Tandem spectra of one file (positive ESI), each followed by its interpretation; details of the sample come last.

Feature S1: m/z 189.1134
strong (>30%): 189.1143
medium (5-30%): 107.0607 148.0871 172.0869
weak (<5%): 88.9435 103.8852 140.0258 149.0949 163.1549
The ion is C10H13N4+. Retention time: 438 s.
Peak assignments: m/z 189.1143 C10H13N4+ (precursor); m/z 172.0869 C10H10N3+ loss of NH3; m/z 149.0949 C8H11N3+•; m/z 148.0871 C8H10N3+ loss of C2H3N; m/z 107.0607 C6H7N2+ loss of C4H6N2

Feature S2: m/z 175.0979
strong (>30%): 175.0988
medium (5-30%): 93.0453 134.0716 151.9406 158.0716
The ion is C9H11N4+. Retention time: 444 s.
Peak assignments: m/z 175.0988 C9H11N4+ (precursor); m/z 158.0716 C9H8N3+ loss of NH3; m/z 134.0716 C7H8N3+ loss of C2H3N; m/z 93.0453 C5H5N2+ loss of C4H6N2

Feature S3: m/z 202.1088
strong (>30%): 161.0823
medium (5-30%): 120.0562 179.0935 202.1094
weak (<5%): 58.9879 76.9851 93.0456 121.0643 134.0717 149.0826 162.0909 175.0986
The ion is C10H12N5+. Retention time: 467 s.
Peak assignments: m/z 202.1094 C10H12N5+ (precursor); m/z 161.0823 C8H9N4+ loss of C2H3N; m/z 120.0562 C6H6N3+ loss of C4H6N2

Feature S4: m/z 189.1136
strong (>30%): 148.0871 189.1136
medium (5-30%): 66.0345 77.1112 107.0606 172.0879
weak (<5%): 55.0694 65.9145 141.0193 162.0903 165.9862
The ion is C10H13N4+. Retention time: 467 s.
Peak assignments: m/z 189.1136 C10H13N4+ (precursor); m/z 172.0879 C10H10N3+ loss of NH3; m/z 162.0903 C8H10N4+•; m/z 148.0871 C8H10N3+ loss of C2H3N; m/z 107.0606 C6H7N2+ loss of C4H6N2; m/z 66.0345 C4H4N+ loss of C6H9N3

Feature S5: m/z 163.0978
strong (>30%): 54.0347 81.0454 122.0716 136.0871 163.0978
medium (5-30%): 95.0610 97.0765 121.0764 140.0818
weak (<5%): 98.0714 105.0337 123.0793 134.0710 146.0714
The ion is C8H11N4+. Retention time: 476 s.
Peak assignments: m/z 163.0978 C8H11N4+ (precursor); m/z 146.0714 C8H8N3+ loss of NH3; m/z 136.0871 C7H10N3+ loss of HCN; m/z 122.0716 C6H8N3+ loss of C2H3N; m/z 121.0764 C7H9N2+ loss of CH2N2; m/z 97.0765 C5H9N2+ loss of C3H2N2; m/z 95.0610 C5H7N2+ loss of C3H4N2; m/z 81.0454 C4H5N2+ loss of C4H6N2; m/z 54.0347 C3H4N+ loss of C5H7N3

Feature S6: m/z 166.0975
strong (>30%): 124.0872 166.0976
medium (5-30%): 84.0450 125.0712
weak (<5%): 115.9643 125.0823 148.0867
C8H12N3O+; most likely C8H11N3O as [M+H]+. No structure assigned. Class: Organonitrogen compounds. Retention time: 489 s.
Peak assignments: m/z 166.0976 C8H12N3O+ (precursor); m/z 125.0712 C6H9N2O+ loss of C2H3N; m/z 124.0872 C6H10N3+ loss of C2H2O; m/z 84.0450 C4H6NO+ loss of C4H6N2
Ranked candidates for C8H11N3O [M+H]+: N-(2,5-dimethylpyrimidin-4-yl)acetamide, CC(=O)Nc1nc(C)ncc1C (in silico) (0.08); N-(2,6-dimethylpyrimidin-4-yl)acetamide, CC(=O)Nc1cc(C)nc(C)n1 (in silico) (0.06); N-(4,6-dimethylpyrimidin-2-yl)acetamide, CC(=O)Nc1nc(C)cc(C)n1 (0.06); not listed (0.80)

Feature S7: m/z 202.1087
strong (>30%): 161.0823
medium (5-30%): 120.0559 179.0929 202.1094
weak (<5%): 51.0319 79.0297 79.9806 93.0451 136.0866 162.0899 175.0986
The ion is C10H12N5+. Retention time: 514 s.
Peak assignments: m/z 202.1094 C10H12N5+ (precursor); m/z 175.0986 C9H11N4+ loss of HCN; m/z 161.0823 C8H9N4+ loss of C2H3N; m/z 120.0559 C6H6N3+ loss of C4H6N2

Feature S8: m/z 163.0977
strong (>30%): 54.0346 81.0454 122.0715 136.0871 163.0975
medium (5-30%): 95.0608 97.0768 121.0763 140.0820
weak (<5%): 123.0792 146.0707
The ion is C8H11N4+. Retention time: 523 s.
Peak assignments: m/z 163.0975 C8H11N4+ (precursor); m/z 146.0707 C8H8N3+ loss of NH3; m/z 136.0871 C7H10N3+ loss of HCN; m/z 122.0715 C6H8N3+ loss of C2H3N; m/z 121.0763 C7H9N2+ loss of CH2N2; m/z 97.0768 C5H9N2+ loss of C3H2N2; m/z 95.0608 C5H7N2+ loss of C3H4N2; m/z 81.0454 C4H5N2+ loss of C4H6N2; m/z 54.0346 C3H4N+ loss of C5H7N3

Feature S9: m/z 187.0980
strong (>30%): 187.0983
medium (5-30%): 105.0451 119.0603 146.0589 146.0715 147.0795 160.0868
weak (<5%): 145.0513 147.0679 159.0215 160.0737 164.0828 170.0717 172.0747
The ion is C10H11N4+. Retention time: 601 s.
Peak assignments: m/z 187.0983 C10H11N4+ (precursor); m/z 172.0747 C9H8N4+•; m/z 170.0717 C10H8N3+ loss of NH3; m/z 160.0868 C9H10N3+ loss of HCN; m/z 147.0795 C8H9N3+•; m/z 147.0679 C7H7N4+ loss of C3H4; m/z 146.0715 C8H8N3+ loss of C2H3N; m/z 146.0589 C7H6N4+•; m/z 145.0513 C7H5N4+ loss of C3H6; m/z 119.0603 C7H7N2+ loss of C3H4N2; m/z 105.0451 C6H5N2+ loss of C4H6N2

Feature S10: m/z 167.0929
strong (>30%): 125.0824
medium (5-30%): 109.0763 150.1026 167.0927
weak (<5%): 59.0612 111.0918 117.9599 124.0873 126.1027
C7H11N4O+; most likely C7H10N4O as [M+H]+. No structure assigned. Class: Organonitrogen compounds. Retention time: 601 s.
Peak assignments: m/z 167.0927 C7H11N4O+ (precursor); m/z 125.0824 C5H9N4+ loss of C2H2O; m/z 109.0763 C6H9N2+ loss of CH2N2O
Ranked candidates for C7H10N4O [M+H]+: CC(=O)Nc1nc(C)nc(C)n1 (in silico) (0.06); CC(=O)Nc1nnc(C)c(C)n1 (in silico) (0.05); N-[6-(methylamino)pyrimidin-4-yl]acetamide, CNc1cc(NC(C)=O)ncn1 (0.04); not listed (0.85)

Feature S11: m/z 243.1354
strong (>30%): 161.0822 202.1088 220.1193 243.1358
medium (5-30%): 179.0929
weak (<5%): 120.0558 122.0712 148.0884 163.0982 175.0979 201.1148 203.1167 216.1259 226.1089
The ion is C12H15N6+. Another ion of the same compound would help confirm this. Retention time: 601 s.
Peak assignments: m/z 243.1358 C12H15N6+ (precursor); m/z 202.1088 C10H12N5+ loss of C2H3N; m/z 161.0822 C8H9N4+ loss of C4H6N2; m/z 120.0558 C6H6N3+ loss of C6H9N3

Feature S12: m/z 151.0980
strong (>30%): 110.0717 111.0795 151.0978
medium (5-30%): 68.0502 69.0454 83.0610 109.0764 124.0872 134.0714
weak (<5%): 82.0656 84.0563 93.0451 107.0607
The ion is C7H11N4+. Retention time: 601 s.
Peak assignments: m/z 151.0978 C7H11N4+ (precursor); m/z 134.0714 C7H8N3+ loss of NH3; m/z 124.0872 C6H10N3+ loss of HCN; m/z 110.0717 C5H8N3+ loss of C2H3N; m/z 109.0764 C6H9N2+ loss of CH2N2; m/z 84.0563 C3H6N3+ loss of C4H5N; m/z 83.0610 C4H7N2+ loss of C3H4N2; m/z 69.0454 C3H5N2+ loss of C4H6N2; m/z 68.0502 C4H6N+ loss of C3H5N3

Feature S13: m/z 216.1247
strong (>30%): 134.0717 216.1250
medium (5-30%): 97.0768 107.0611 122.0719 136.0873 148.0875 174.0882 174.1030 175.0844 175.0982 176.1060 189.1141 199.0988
The ion is C11H14N5+. Retention time: 602 s.
Peak assignments: m/z 216.1250 C11H14N5+ (precursor); m/z 199.0988 C11H11N4+ loss of NH3; m/z 189.1141 C10H13N4+ loss of HCN; m/z 176.1060 C9H12N4+•; m/z 175.0982 C9H11N4+ loss of C2H3N; m/z 174.1030 C10H12N3+ loss of CH2N2; m/z 148.0875 C8H10N3+ loss of C3H4N2; m/z 136.0873 C7H10N3+ loss of C4H4N2; m/z 134.0717 C7H8N3+ loss of C4H6N2; m/z 122.0719 C6H8N3+ loss of C5H6N2; m/z 107.0611 C6H7N2+ loss of C5H7N3; m/z 97.0768 C5H9N2+ loss of C6H5N3

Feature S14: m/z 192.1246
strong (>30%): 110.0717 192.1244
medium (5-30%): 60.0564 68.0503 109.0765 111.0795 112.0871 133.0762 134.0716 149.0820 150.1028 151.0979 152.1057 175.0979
The ion is C9H14N5+. Retention time: 602 s.
Peak assignments: m/z 192.1244 C9H14N5+ (precursor); m/z 175.0979 C9H11N4+ loss of NH3; m/z 152.1057 C7H12N4+•; m/z 151.0979 C7H11N4+ loss of C2H3N; m/z 150.1028 C8H12N3+ loss of CH2N2; m/z 149.0820 C7H9N4+ loss of C2H5N; m/z 134.0716 C7H8N3+ loss of C2H6N2; m/z 133.0762 C8H9N2+ loss of CH5N3; m/z 112.0871 C5H10N3+ loss of C4H4N2; m/z 110.0717 C5H8N3+ loss of C4H6N2; m/z 109.0765 C6H9N2+ loss of C3H5N3; m/z 68.0503 C4H6N+ loss of C5H8N4

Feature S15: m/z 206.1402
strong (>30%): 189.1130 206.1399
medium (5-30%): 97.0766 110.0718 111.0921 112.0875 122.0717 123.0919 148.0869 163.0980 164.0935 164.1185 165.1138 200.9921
The ion is C10H16N5+. Retention time: 603 s.
Peak assignments: m/z 206.1399 C10H16N5+ (precursor); m/z 189.1130 C10H13N4+ loss of NH3; m/z 165.1138 C8H13N4+ loss of C2H3N; m/z 164.1185 C9H14N3+ loss of CH2N2; m/z 164.0935 C7H10N5+ loss of C3H6; m/z 163.0980 C8H11N4+ loss of C2H5N; m/z 148.0869 C8H10N3+ loss of C2H6N2; m/z 123.0919 C7H11N2+ loss of C3H5N3; m/z 122.0717 C6H8N3+ loss of C4H8N2; m/z 112.0875 C5H10N3+ loss of C5H6N2; m/z 111.0921 C6H11N2+ loss of C4H5N3; m/z 110.0718 C5H8N3+ loss of C5H8N2; m/z 97.0766 C5H9N2+ loss of C5H7N3

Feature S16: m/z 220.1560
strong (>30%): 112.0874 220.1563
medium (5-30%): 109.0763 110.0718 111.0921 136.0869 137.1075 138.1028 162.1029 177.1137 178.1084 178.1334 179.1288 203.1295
The ion is C11H18N5+. Another ion of the same compound would help confirm this. Retention time: 615 s.
Peak assignments: m/z 220.1563 C11H18N5+ (precursor); m/z 203.1295 C11H15N4+ loss of NH3; m/z 179.1288 C9H15N4+ loss of C2H3N; m/z 178.1084 C8H12N5+ loss of C3H6; m/z 162.1029 C9H12N3+ loss of C2H6N2; m/z 138.1028 C7H12N3+ loss of C4H6N2; m/z 137.1075 C8H13N2+ loss of C3H5N3; m/z 136.0869 C7H10N3+ loss of C4H8N2; m/z 112.0874 C5H10N3+ loss of C6H8N2; m/z 111.0921 C6H11N2+ loss of C5H7N3; m/z 110.0718 C5H8N3+ loss of C6H10N2; m/z 109.0763 C6H9N2+ loss of C5H9N3

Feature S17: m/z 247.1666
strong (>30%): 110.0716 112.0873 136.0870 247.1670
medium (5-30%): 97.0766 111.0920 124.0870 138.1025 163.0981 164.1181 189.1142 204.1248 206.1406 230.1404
The ion is C12H19N6+. Another ion of the same compound would help confirm this. Retention time: 615 s.
Peak assignments: m/z 247.1670 C12H19N6+ (precursor); m/z 230.1404 C12H16N5+ loss of NH3; m/z 206.1406 C10H16N5+ loss of C2H3N; m/z 204.1248 C10H14N5+ loss of C2H5N; m/z 189.1142 C10H13N4+ loss of C2H6N2; m/z 164.1181 C9H14N3+ loss of C3H5N3; m/z 163.0981 C8H11N4+ loss of C4H8N2; m/z 138.1025 C7H12N3+ loss of C5H7N3; m/z 136.0870 C7H10N3+ loss of C5H9N3; m/z 124.0870 C6H10N3+ loss of C6H9N3; m/z 112.0873 C5H10N3+ loss of C7H9N3; m/z 111.0920 C6H11N2+ loss of C6H8N4; m/z 110.0716 C5H8N3+ loss of C7H11N3; m/z 97.0766 C5H9N2+ loss of C7H10N4

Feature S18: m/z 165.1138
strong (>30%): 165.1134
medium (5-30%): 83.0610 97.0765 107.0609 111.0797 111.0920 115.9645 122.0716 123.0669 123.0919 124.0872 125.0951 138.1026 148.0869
Best ion formula, uncertain: C8H13N4+. Retention time: 615 s.
Peak assignments: m/z 165.1134 C8H13N4+ (precursor); m/z 148.0869 C8H10N3+ loss of NH3; m/z 138.1026 C7H12N3+ loss of HCN; m/z 124.0872 C6H10N3+ loss of C2H3N; m/z 123.0919 C7H11N2+ loss of CH2N2; m/z 123.0669 C5H7N4+ loss of C3H6; m/z 122.0716 C6H8N3+ loss of C2H5N; m/z 111.0920 C6H11N2+ loss of C2H2N2; m/z 107.0609 C6H7N2+ loss of C2H6N2; m/z 97.0765 C5H9N2+ loss of C3H4N2; m/z 83.0610 C4H7N2+ loss of C4H6N2

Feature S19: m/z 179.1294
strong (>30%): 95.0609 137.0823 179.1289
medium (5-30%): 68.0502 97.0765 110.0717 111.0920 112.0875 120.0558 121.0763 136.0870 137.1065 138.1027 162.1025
The ion is C9H15N4+. Retention time: 615 s.
Peak assignments: m/z 179.1289 C9H15N4+ (precursor); m/z 162.1025 C9H12N3+ loss of NH3; m/z 138.1027 C7H12N3+ loss of C2H3N; m/z 137.0823 C6H9N4+ loss of C3H6; m/z 136.0870 C7H10N3+ loss of C2H5N; m/z 121.0763 C7H9N2+ loss of C2H6N2; m/z 120.0558 C6H6N3+ loss of C3H9N; m/z 112.0875 C5H10N3+ loss of C4H5N; m/z 111.0920 C6H11N2+ loss of C3H4N2; m/z 110.0717 C5H8N3+ loss of C4H7N; m/z 97.0765 C5H9N2+ loss of C4H6N2; m/z 95.0609 C5H7N2+ loss of C4H8N2; m/z 68.0502 C4H6N+ loss of C5H9N3

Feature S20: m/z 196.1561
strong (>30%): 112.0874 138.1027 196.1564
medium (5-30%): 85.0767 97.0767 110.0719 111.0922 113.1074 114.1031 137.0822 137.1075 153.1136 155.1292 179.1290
Best ion formula, uncertain: C9H18N5+. Retention time: 615 s.
Peak assignments: m/z 196.1564 C9H18N5+ (precursor); m/z 179.1290 C9H15N4+ loss of NH3; m/z 155.1292 C7H15N4+ loss of C2H3N; m/z 153.1136 C7H13N4+ loss of C2H5N; m/z 138.1027 C7H12N3+ loss of C2H6N2; m/z 137.1075 C8H13N2+ loss of CH5N3; m/z 137.0822 C6H9N4+ loss of C3H9N; m/z 114.1031 C5H12N3+ loss of C4H6N2; m/z 113.1074 C6H13N2+ loss of C3H5N3; m/z 112.0874 C5H10N3+ loss of C4H8N2; m/z 111.0922 C6H11N2+ loss of C3H7N3; m/z 110.0719 C5H8N3+ loss of C4H10N2; m/z 97.0767 C5H9N2+ loss of C4H9N3; m/z 85.0767 C4H9N2+ loss of C5H9N3

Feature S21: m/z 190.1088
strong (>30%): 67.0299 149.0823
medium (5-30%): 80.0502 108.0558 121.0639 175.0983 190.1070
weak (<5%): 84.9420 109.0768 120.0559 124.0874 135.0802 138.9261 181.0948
The ion is C9H12N5+. Retention time: 618 s.
Peak assignments: m/z 149.0823 C7H9N4+ loss of C2H3N; m/z 124.0874 C6H10N3+ loss of C3H2N2; m/z 120.0559 C6H6N3+ loss of C3H6N2; m/z 108.0558 C5H6N3+ loss of C4H6N2; m/z 80.0502 C5H6N+ loss of C4H6N4; m/z 67.0299 C3H3N2+ loss of C6H9N3

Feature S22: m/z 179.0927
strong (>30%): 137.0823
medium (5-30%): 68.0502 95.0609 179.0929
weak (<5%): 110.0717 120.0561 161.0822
The ion is C8H11N4O+. Retention time: 647 s.
Peak assignments: m/z 179.0929 C8H11N4O+ (precursor); m/z 137.0823 C6H9N4+ loss of C2H2O; m/z 95.0609 C5H7N2+ loss of C3H4N2O; m/z 68.0502 C4H6N+ loss of C4H5N3O

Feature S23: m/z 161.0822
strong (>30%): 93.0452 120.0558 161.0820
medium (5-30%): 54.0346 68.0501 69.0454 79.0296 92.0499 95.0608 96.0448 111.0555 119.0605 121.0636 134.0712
The ion is C8H9N4+. Retention time: 648 s.
Peak assignments: m/z 161.0820 C8H9N4+ (precursor); m/z 134.0712 C7H8N3+ loss of HCN; m/z 121.0636 C6H7N3+•; m/z 120.0558 C6H6N3+ loss of C2H3N; m/z 119.0605 C7H7N2+ loss of CH2N2; m/z 95.0608 C5H7N2+ loss of C3H2N2; m/z 93.0452 C5H5N2+ loss of C3H4N2; m/z 92.0499 C6H6N+ loss of C2H3N3; m/z 79.0296 C4H3N2+ loss of C4H6N2; m/z 69.0454 C3H5N2+ loss of C5H4N2; m/z 68.0501 C4H6N+ loss of C4H3N3; m/z 54.0346 C3H4N+ loss of C5H5N3

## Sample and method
Species named by the depositors: Homo sapiens
Mass spectrometer: Q Exactive
Study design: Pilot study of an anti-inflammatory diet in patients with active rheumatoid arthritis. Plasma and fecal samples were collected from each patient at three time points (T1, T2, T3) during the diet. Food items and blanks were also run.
Run details: method: C18 reverse phase, ESI positive, Q Exactive; extract: methanol-water (1:1); material: food: bread
Study: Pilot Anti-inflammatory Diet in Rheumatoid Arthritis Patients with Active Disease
Tags: rheumatoid arthritis, diet
